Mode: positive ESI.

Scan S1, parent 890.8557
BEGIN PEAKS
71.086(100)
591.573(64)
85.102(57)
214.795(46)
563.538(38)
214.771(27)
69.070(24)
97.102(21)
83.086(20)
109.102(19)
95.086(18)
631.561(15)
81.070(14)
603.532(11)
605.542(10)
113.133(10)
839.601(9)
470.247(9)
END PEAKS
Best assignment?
Likely formula C57H108O5 ([M+NH4]+, ion C57H112NO5+). Likely class: Glycerolipids. RT 15.4 min.
Peaks: 69.070: C5H9+ | 71.086: C5H11+ | 81.070: C6H9+ | 83.086: C6H11+ | 85.102: C6H13+ | 95.086: C7H11+ | 97.102: C7H13+ | 109.102: C8H13+ | 113.133: C8H17+ | 591.573: C39H75O3+ | 605.542: C38H71NO4+•

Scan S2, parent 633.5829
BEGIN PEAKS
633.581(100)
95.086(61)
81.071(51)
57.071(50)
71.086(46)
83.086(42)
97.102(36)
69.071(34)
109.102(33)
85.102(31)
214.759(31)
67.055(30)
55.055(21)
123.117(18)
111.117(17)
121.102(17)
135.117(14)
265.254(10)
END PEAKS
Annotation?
Composition C41H77O4+; not identified further. Likely class: Glycerolipids. RT 15.4 min.
Peaks: 55.055: C4H7+ | 57.071: C4H9+ | 67.055: C5H7+ | 69.071: C5H9+ | 71.086: C5H11+ | 81.071: C6H9+ | 83.086: C6H11+ | 85.102: C6H13+ | 95.086: C7H11+ | 97.102: C7H13+ | 109.102: C8H13+ | 111.117: C8H15+ | 121.102: C9H13+ | 123.117: C9H15+ | 135.117: C10H15+ | 265.254: C18H33O+ | 633.581: C41H77O4+ (precursor)

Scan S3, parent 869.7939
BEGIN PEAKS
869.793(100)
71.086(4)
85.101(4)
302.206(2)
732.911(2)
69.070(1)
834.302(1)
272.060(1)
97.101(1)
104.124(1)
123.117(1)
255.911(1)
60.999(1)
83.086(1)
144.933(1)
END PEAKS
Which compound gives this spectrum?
Tentative composition C55H106NaO5+. RT 15.5 min.
Peaks: 69.070: C5H9+ | 71.086: C5H11+ | 83.086: C6H11+ | 85.101: C6H13+ | 97.101: C7H13+ | 123.117: C9H15+ | 869.793: C55H106NaO5+ (precursor)

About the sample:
Organism: Mus musculus
Acquired on: Thermo Q Exactive HF-X Orbitrap
Material: liver
Strain: C57BL/6J
Genotype: wild type
Method: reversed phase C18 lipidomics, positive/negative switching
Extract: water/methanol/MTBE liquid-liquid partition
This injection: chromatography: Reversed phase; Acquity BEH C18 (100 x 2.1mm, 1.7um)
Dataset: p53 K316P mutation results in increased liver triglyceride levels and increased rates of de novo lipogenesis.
